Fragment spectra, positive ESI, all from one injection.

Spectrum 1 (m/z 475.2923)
# ++++ [over 70%]
169.1337 [C9H17N2O+]
# +++ [30 to 70%]
86.0966 [C5H12N+] / 183.1494 [C10H19N2O+] / 197.1286 [C10H17N2O2+] / 211.1443 [C11H19N2O2+] / 362.2079 [C19H28N3O4+] / 475.2918 [precursor]
# ++ [10 to 30%]
265.1551 [C14H21N2O3+] / 310.2131 [C16H28N3O3+]
# + [up to 10%]
98.0601 [C5H8NO+] / 120.0810 [C8H10N+] / 126.0548 / 166.0864 [C9H12NO2+] / 215.1392 / 263.1408
Annotation: Likely formula C25H38N4O5 ([M+H]+, ion C25H39N4O5+). Estimated probability 0.99. It comes off at 293 s.
Candidates for C25H38N4O5 [M+H]+, with the chance of each: CC(C)CC(N)C(=O)N1CCCC1C(=O)NC(C(=O)NC(Cc1ccccc1)C(=O)O)C(C)C (in silico): 9% | CCC(C)C(N)C(=O)N1CCCC1C(=O)NC(C(=O)NC(Cc1ccccc1)C(=O)O)C(C)C (in silico): 8% | none of these: 83%

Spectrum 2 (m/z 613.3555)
# ++++ [over 70%]
272.1608 [C12H22N3O4+]
# +++ [30 to 70%]
169.1338 [C9H17N2O+] / 197.1286 [C10H17N2O2+] / 201.1235 [C9H17N2O3+]
# ++ [10 to 30%]
86.0966 [C5H12N+] / 229.1187 [C10H17N2O4+]
# + [up to 10%]
175.1080 [C7H15N2O3+] / 211.1439 / 342.2024 / 385.2451
Annotation: Likely formula C28H48N6O9 ([M+H]+, ion C28H49N6O9+). Class: Polypeptides. Estimated probability 0.97. It comes off at 295 s.

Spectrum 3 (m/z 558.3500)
# ++++ [over 70%]
86.0966 [C5H12N+] / 328.1872 [C15H26N3O5+]
# +++ [30 to 70%]
229.1187 [C10H17N2O4+]
# ++ [10 to 30%]
120.0809 [C8H10N+] / 185.1650 [C10H21N2O+] / 187.1079 [C8H15N2O3+] / 201.1235 [C9H17N2O3+] / 213.1601 [C11H21N2O2+] / 215.1031 [C9H15N2O4+] / 231.1708 [C11H23N2O3+] / 413.2770 [C20H37N4O5+] / 441.2702 [C21H37N4O6+]
# + [up to 10%]
121.0844 / 129.1024 / 136.0759 / 157.1336 [C8H17N2O+] / 183.1133 [C9H15N2O2+] / 199.1809 [C11H23N2O+] / 202.1264 / 215.1394 / 227.1758 [C12H23N2O2+] / 243.1341 / 283.1667 / 300.1924 [C14H26N3O4+] / 314.1722 [C14H24N3O5+] / 330.1537 / 330.2405 / 445.2419
Annotation: Likely formula C26H47N5O8 ([M+H]+, ion C26H48N5O8+). Estimated probability 1.00. It comes off at 297 s.

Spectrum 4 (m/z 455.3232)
# ++++ [over 70%]
183.1494 [C10H19N2O+] / 211.1443 [C11H19N2O2+]
# +++ [30 to 70%]
86.0966 [C5H12N+] / 455.3229 [precursor]
# ++ [10 to 30%]
245.1860 [C12H25N2O3+] / 324.2282 [C17H30N3O3+] / 342.2391 [C17H32N3O4+]
# + [up to 10%]
98.0602 [C5H8NO+] / 120.0806 / 126.0554 [C6H8NO2+] / 132.1019 [C6H14NO2+] / 199.1799 [C11H23N2O+] / 227.1753
Annotation: Level 3: related to the [M+H]+ ion of diprotin A, CCC(C)C(N)C(=O)N1CCCC1C(=O)NC(C(=O)O)C(C)CC, with +C6H11NO (+113.0841 Da). That gives C23H42N4O5 ([M+H]+). Reads as a leucine or isoleucine residue added. The formula is firmer than the structure. It comes off at 299 s.

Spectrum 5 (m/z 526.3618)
# ++++ [over 70%]
169.0973 [C8H13N2O2+] / 282.1815 [C14H24N3O3+] / 526.3605 [precursor]
# +++ [30 to 70%]
86.0966 [C5H12N+] / 141.1024 [C7H13N2O+] / 211.1444 [C11H19N2O2+] / 413.2764 [C20H37N4O5+]
# ++ [10 to 30%]
157.1337 [C8H17N2O+] / 159.1130 [C7H15N2O2+] / 183.1494 [C10H19N2O+] / 185.1287 [C9H17N2O2+] / 245.1863 [C12H25N2O3+] / 367.2708 [C19H35N4O3+] / 395.2658 [C20H35N4O4+]
# + [up to 10%]
98.0603 [C5H8NO+] / 113.1076 [C6H13N2+] / 120.0809 [C8H10N+] / 126.0556 / 132.1019 / 181.0972 [C9H13N2O2+] / 187.1075 [C8H15N2O3+] / 199.1808 / 209.0922 [C10H13N2O3+] / 254.1865 / 316.2228 / 367.2011 / 377.1830 / 395.1930
Annotation: Likely formula C26H47N5O6 ([M+H]+, ion C26H48N5O6+). Class: Polypeptides. Estimated probability 0.98. It comes off at 301 s.
Candidates for C26H47N5O6 [M+H]+, with the chance of each: CC(C)CC(N)C(=O)N1CCCC1C(=O)NC(C)C(=O)NC(CC(C)C)C(=O)NC(CC(C)C)C(=O)O: 13% | none of these: 87%

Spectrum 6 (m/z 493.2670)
# ++++ [over 70%]
86.0966 [C5H12N+] / 187.1079 [C8H15N2O3+]
# +++ [30 to 70%]
215.1030 [C9H15N2O4+] / 279.1707 [C15H23N2O3+]
# ++ [10 to 30%]
120.0809 [C8H10N+] / 166.0866 [C9H12NO2+] / 187.1438 [C9H19N2O2+]
# + [up to 10%]
127.0863 [C6H11N2O+] / 142.0866 [C7H12NO2+] / 169.0975 [C8H13N2O2+] / 201.1233 [C9H17N2O3+] / 215.1391 [C10H19N2O3+] / 229.1184 / 233.1650 / 283.1657 / 303.1371 / 328.1873 [C15H26N3O5+]
Annotation: Likely formula C24H36N4O7 ([M+H]+, ion C24H37N4O7+). Estimated probability 0.93. It comes off at 303 s.

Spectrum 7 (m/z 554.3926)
# ++++ [over 70%]
86.0966 [C5H12N+] / 183.1495 [C10H19N2O+] / 211.1442 [C11H19N2O2+]
# +++ [30 to 70%]
169.1337 [C9H17N2O+] / 197.1288 [C10H17N2O2+] / 310.2126 [C16H28N3O3+] / 554.3925 [precursor]
# ++ [10 to 30%]
120.0811 [C8H10N+] / 159.0922 [C10H11N2+] / 185.1649 [C10H21N2O+] / 199.1809 [C11H23N2O+] / 227.1763 [C12H23N2O2+] / 245.1859 [C12H25N2O3+] / 324.2293 [C17H30N3O3+] / 328.2236 [C16H30N3O4+] / 395.3021 [C21H39N4O3+] / 423.2973 [C22H39N4O4+] / 441.3072 [C22H41N4O5+]
# + [up to 10%]
98.0602 [C5H8NO+] / 110.0714 [C5H8N3+] / 129.1022 [C6H13N2O+] / 130.0648 [C9H8N+] / 136.0755 [C8H10NO+] / 174.0553 [C10H8NO2+] / 213.1604 [C11H21N2O2+] / 229.1548 [C11H21N2O3+] / 231.1710 [C11H23N2O3+] / 342.2386 [C17H32N3O4+]
Annotation: Likely formula C28H51N5O6 ([M+H]+, ion C28H52N5O6+). Estimated probability 0.98. It comes off at 308 s.

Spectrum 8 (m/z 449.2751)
# ++++ [over 70%]
86.0966 [C5H12N+]
# +++ [30 to 70%]
120.0809 [C8H10N+]
# ++ [10 to 30%]
143.1180 [C7H15N2O+] / 171.1128 [C8H15N2O2+] / 279.1705 [C15H23N2O3+] / 302.1504 [C16H20N3O3+]
# + [up to 10%]
132.1020 / 166.0865 / 188.0708 / 205.0974 [C11H13N2O2+] / 217.1339 [C13H17N2O+] / 239.1756 / 245.1287 / 245.1865 / 273.1604 / 284.1968 [C14H26N3O3+] / 318.1819
Annotation: Likely formula C23H36N4O5 ([M+H]+, ion C23H37N4O5+). Class: Polypeptides. Estimated probability 0.97. It comes off at 309 s.

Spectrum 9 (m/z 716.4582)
# ++++ [over 70%]
86.0966 [C5H12N+]
# +++ [30 to 70%]
199.1801 [C11H23N2O+]
# ++ [10 to 30%]
171.1135 [C8H15N2O2+] / 187.1441 [C9H19N2O2+] / 227.1758 [C12H23N2O2+] / 341.1827 [C15H25N4O5+] / 454.2678 [C21H36N5O6+] / 716.4572 [precursor]
# + [up to 10%]
154.1595 [C10H20N+] / 156.0150 / 159.0914 [C10H11N2+] / 171.0763 [C7H11N2O3+] / 183.8273 / 197.1286 [C10H17N2O2+] / 208.9940 / 228.0983 [C9H14N3O4+] / 245.1860 [C12H25N2O3+] / 254.7878 / 284.1624 [C14H18N7+] / 284.1948 / 296.1623 [C15H18N7+] / 311.0367 [C9H7N6O7+] / 342.2004 / 359.1900 [C10H27N6O8+] / 411.2616 [C20H35N4O5+] / 472.2740 [C16H38N7O9+] / 585.3644
Annotation: Likely formula C33H61N7O10 ([M+H]+, ion C33H62N7O10+). Class: Carboxylic acids and derivatives. Estimated probability 0.90. It comes off at 310 s.

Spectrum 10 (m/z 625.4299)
# ++++ [over 70%]
86.0966 [C5H12N+] / 169.0974 [C8H13N2O2+] / 413.2758 [C20H37N4O5+]
# +++ [30 to 70%]
141.1024 [C7H13N2O+] / 183.1492 [C10H19N2O+] / 211.1444 [C11H19N2O2+] / 282.1815 [C14H24N3O3+] / 324.2284 [C17H30N3O3+]
# ++ [10 to 30%]
120.0809 [C8H10N+] / 137.0233 [C7H5O3+] / 199.1811 [C11H23N2O+] / 245.1861 [C12H25N2O3+] / 437.3152 [C28H41N2O2+] / 625.4271 [precursor]
# + [up to 10%]
87.0996 / 159.0917 [C10H11N2+] / 185.1290 [C9H17N2O2+] / 185.1651 [C10H21N2O+] / 213.1231 [C10H17N2O3+] / 213.1605 [C11H21N2O2+] / 227.1747 / 311.0684 / 325.9733 / 395.2683 / 409.3175 / 512.3407
Annotation: Likely formula C31H56N6O7 ([M+H]+, ion C31H57N6O7+). Estimated probability 0.99. It comes off at 311 s.

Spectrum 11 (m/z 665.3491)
# ++++ [over 70%]
120.0810 [C8H10N+]
# +++ [30 to 70%]
86.0967 [C5H12N+] / 141.0661 [C6H9N2O2+] / 256.0929 [C10H14N3O5+] / 274.1033 [C10H16N3O6+]
# ++ [10 to 30%]
159.0767 [C6H11N2O3+] / 173.1289 [C8H17N2O2+] / 201.1237 [C9H17N2O3+] / 231.1142 / 279.1711 [C15H23N2O3+] / 359.1930 / 387.1884 [C16H27N4O7+] / 516.2462 [C25H34N5O7+] / 534.2548 [C25H36N5O8+]
# + [up to 10%]
113.0708 [C5H9N2O+] / 136.0755 [C8H10NO+] / 159.0912 [C10H11N2+] / 187.0712 [C7H11N2O4+] / 199.0711 [C8H11N2O4+] / 205.0974 [C11H13N2O2+] / 233.1655 [C14H21N2O+] / 334.1406 [C16H20N3O5+] / 342.1647 / 358.1395 [C18H20N3O5+] / 417.1784 [C20H25N4O6+] / 470.3166 / 506.2592 / 506.5314
Annotation: Likely formula C31H48N6O10 ([M+H]+, ion C31H49N6O10+). Estimated probability 0.98. It comes off at 311 s.

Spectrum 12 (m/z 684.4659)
# ++++ [over 70%]
86.0966 [C5H12N+] / 185.1650 [C10H21N2O+] / 213.1602 [C11H21N2O2+] / 228.1346 [C10H18N3O3+] / 270.1817 [C13H24N3O3+] / 341.2187 / 440.2875 [C21H38N5O5+]
# +++ [30 to 70%]
171.1130 [C8H15N2O2+] / 242.1502 [C11H20N3O3+] / 313.2235 [C15H29N4O3+] / 327.2037 [C15H27N4O4+] / 412.2919 / 553.3716 [C27H49N6O6+]
# ++ [10 to 30%]
183.1131 [C9H15N2O2+] / 197.1289 [C10H17N2O2+] / 239.1761 [C13H23N2O2+] / 245.1863 [C12H25N2O3+] / 296.1966 [C15H26N3O3+] / 395.2661 / 454.3022 [C22H40N5O5+] / 684.4657 [precursor]
# + [up to 10%]
143.1182 [C7H15N2O+] / 225.1602 [C12H21N2O2+] / 284.1974 [C14H26N3O3+] / 299.2097 / 409.2802 / 426.3095 / 525.3748 [C26H49N6O5+]
Annotation: Likely formula C33H61N7O8 ([M+H]+, ion C33H62N7O8+). Class: Carboxylic acids and derivatives. Estimated probability 0.99. It comes off at 313 s.

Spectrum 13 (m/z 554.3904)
# ++++ [over 70%]
183.1494 [C10H19N2O+] / 211.1443 [C11H19N2O2+]
# +++ [30 to 70%]
86.0966 [C5H12N+] / 197.1285 [C10H17N2O2+] / 324.2285 [C17H30N3O3+] / 554.3911 [precursor]
# ++ [10 to 30%]
120.0807 [C8H10N+] / 169.1337 [C9H17N2O+] / 185.1650 [C10H21N2O+] / 199.1809 [C11H23N2O+] / 213.1598 [C11H21N2O2+] / 245.1870 [C12H25N2O3+] / 310.2129 [C16H28N3O3+] / 342.2390 [C17H32N3O4+] / 395.3027 [C21H39N4O3+] / 423.2971 [C22H39N4O4+]
# + [up to 10%]
98.0601 / 126.0551 / 129.1021 / 159.0914 / 227.1757 [C12H23N2O2+] / 231.1697 [C11H23N2O3+] / 313.1555 / 437.3114 / 441.3099 / 455.3235 [C23H43N4O5+ loss of C5H9NO]
Annotation: Likely formula C28H51N5O6 ([M+H]+, ion C28H52N5O6+). Class: Polypeptides. Estimated probability 0.99. It comes off at 316 s.

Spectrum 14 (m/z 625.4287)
# ++++ [over 70%]
169.0973 [C8H13N2O2+] / 300.1923 [C14H26N3O4+]
# +++ [30 to 70%]
86.0967 [C5H12N+] / 141.1025 [C7H13N2O+] / 227.1755 [C12H23N2O2+]
# ++ [10 to 30%]
120.0807 [C8H10N+] / 183.1498 [C10H19N2O+] / 199.1809 [C11H23N2O+] / 201.1230 [C9H17N2O3+] / 203.1391 [C9H19N2O3+] / 211.1441 [C11H19N2O2+] / 224.0549 [C10H10NO5+] / 282.1807 [C14H24N3O3+] / 324.2272 / 395.2655 [C20H35N4O4+] / 494.3357 / 625.4304 [precursor]
# + [up to 10%]
173.0707 [C10H9N2O+] / 185.1645 [C10H21N2O+] / 213.1593 [C11H21N2O2+] / 229.1192 / 268.1670 / 340.4033 / 367.2699 / 381.2502 [C19H33N4O4+] / 399.2593 [C19H35N4O5+] / 451.5150 / 452.3305
Annotation: Likely formula C31H56N6O7 ([M+H]+, ion C31H57N6O7+). Estimated probability 0.91. It comes off at 317 s.

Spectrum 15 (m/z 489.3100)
# ++++ [over 70%]
86.0966 [C5H12N+] / 183.1494 [C10H19N2O+] / 211.1443 [C11H19N2O2+] / 217.1342 [C13H17N2O+] / 489.3077 [precursor]
# +++ [30 to 70%]
120.0809 [C8H10N+] / 245.1292 [C14H17N2O2+] / 279.1709 [C15H23N2O3+]
# ++ [10 to 30%]
159.0921 [C10H11N2+] / 245.1858 [C12H25N2O3+] / 342.2390 [C17H32N3O4+] / 358.2136 [C20H28N3O3+] / 376.2235 [C20H30N3O4+]
# + [up to 10%]
98.0602 [C5H8NO+] / 126.0550 / 130.0653 [C9H8N+] / 132.0808 [C9H10N+] / 132.1022 / 166.0860 [C9H12NO2+] / 170.0602 [C11H8NO+] / 173.0923 / 199.1808 [C11H23N2O+] / 227.0819 / 227.1752 / 233.1645 / 244.1084 [C13H14N3O2+] / 270.1445 / 324.2294 [C17H30N3O3+]
Annotation: Likely formula C26H40N4O5 ([M+H]+, ion C26H41N4O5+). Class: Polypeptides. Estimated probability 0.99. It comes off at 318 s.

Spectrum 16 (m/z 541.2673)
# ++++ [over 70%]
120.0809 [C8H10N+]
# ++ [10 to 30%]
86.0966 [C5H12N+] / 229.1189 [C10H17N2O4+] / 235.1085 [C12H15N2O3+] / 313.1548 [C18H21N2O3+]
# + [up to 10%]
104.0533 / 166.0866 [C9H12NO2+] / 183.1128 [C9H15N2O2+] / 201.1055 / 201.1235 [C9H17N2O3+] / 217.0975 / 217.1342 / 263.1031 [C13H15N2O4+] / 279.1710 / 376.1826
Annotation: Likely formula C28H36N4O7 ([M+H]+, ion C28H37N4O7+). Class: Polypeptides. Estimated probability 1.00. It comes off at 318 s.
Candidates for C28H36N4O7 [M+H]+, with the chance of each: CC(C)CC(N)C(=O)NC(CC(=O)O)C(=O)NC(Cc1ccccc1)C(=O)NC(Cc1ccccc1)C(=O)O (in silico): 16% | none of these: 84%

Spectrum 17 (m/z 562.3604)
# ++++ [over 70%]
86.0966 [C5H12N+]
# +++ [30 to 70%]
120.0810 [C8H10N+] / 185.1651 [C10H21N2O+] / 213.1600 [C11H21N2O2+] / 219.1134 [C12H15N2O2+] / 284.1974 [C14H26N3O3+]
# ++ [10 to 30%]
157.1341 [C8H17N2O+] / 171.1126 [C8H15N2O2+] / 185.1289 [C9H17N2O2+] / 191.1181 [C11H15N2O+] / 233.1658 [C14H21N2O+] / 261.1598 [C15H21N2O2+] / 279.1709 [C15H23N2O3+]
# + [up to 10%]
132.1022 / 143.1182 [C7H15N2O+] / 159.0916 [C10H11N2+] / 166.0858 [C9H12NO2+] / 199.1805 [C11H23N2O+] / 227.1758 [C12H23N2O2+] / 239.1757 / 245.1862 / 298.2108 / 318.1831 / 332.1969 [C18H26N3O3+] / 350.2081 [C18H28N3O4+] / 397.2832 / 403.2705 [C22H35N4O3+] / 431.2657 [C23H35N4O4+]
Annotation: Likely formula C29H47N5O6 ([M+H]+, ion C29H48N5O6+). Estimated probability 0.93. It comes off at 319 s.

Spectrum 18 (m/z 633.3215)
# ++++ [over 70%]
159.0919 [C10H11N2+]
# +++ [30 to 70%]
86.0966 [C5H12N+] / 274.1187 [C14H16N3O3+] / 302.1140 [C15H16N3O4+]
# ++ [10 to 30%]
130.0651 [C9H8N+] / 143.0452 [C5H7N2O3+] / 187.0868 [C11H11N2O+] / 284.1038 [C15H14N3O3+] / 389.1468 [C18H21N4O6+] / 415.1990 [C21H27N4O5+]
# + [up to 10%]
120.0809 [C8H10N+] / 132.0810 [C9H10N+] / 169.0761 [C11H9N2+] / 185.1283 / 199.1805 [C11H23N2O+] / 227.1749 [C12H23N2O2+] / 233.1652 [C14H21N2O+] / 245.1868 [C12H25N2O3+] / 255.1506 / 256.1086 [C14H14N3O2+] / 261.1591 / 272.1761 [C16H22N3O+] / 298.1398 / 318.1800 / 371.1378 / 502.2308 [C24H32N5O7+] / 528.2849 / 633.3168
Annotation: Likely formula C30H44N6O9 ([M+H]+, ion C30H45N6O9+). Estimated probability 0.91. It comes off at 320 s.

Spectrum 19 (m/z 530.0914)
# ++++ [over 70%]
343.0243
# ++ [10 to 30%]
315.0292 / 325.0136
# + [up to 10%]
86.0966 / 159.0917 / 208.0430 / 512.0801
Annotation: Unassigned. It comes off at 326 s.

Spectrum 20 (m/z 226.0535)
# ++++ [over 70%]
208.0427 [C10H10NO2S+ loss of H2O]
# +++ [30 to 70%]
120.0444 [C7H6NO+] / 178.0322 [C9H8NOS+ loss of CH4O2] / 226.0533 [precursor]
# + [up to 10%]
89.0056 / 190.0321 [C10H8NOS+ loss of 2 H2O]
Annotation: Likely formula C10H11NO3S ([M+H]+, ion C10H12NO3S+). Estimated probability 0.96. It comes off at 331 s.
Candidates for C10H11NO3S [M+H]+, with the chance of each: OCC1N=C(c2ccccc2O)SC1O (in silico): 5% | Oc1ccccc1C1=NC(C(O)O)CS1 (in silico): 4% | OCC1(O)CSC(c2ccccc2O)=N1 (in silico): 3% | none of these: 88%

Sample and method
Sample origin: Escherichia coli
Acquired on: Q Exactive
Preparation in this study: Culture extracts and standards analysed by LC-MS on a Q Exactive, native mode or chelomics mode with post-column metal (Fe, Cu, Zn) addition.
Study design: Benchmarking of a chelomics approach (post-column metal infusion to detect metal-binding compounds) against native metabolomics. Tested on E. coli Nissle culture extracts with domoic acid and on purified siderophore and domoic acid standards.
Run details: material: culture extract; treatment: domoic acid; strain: Nissle; method: chelomics with zinc
Project: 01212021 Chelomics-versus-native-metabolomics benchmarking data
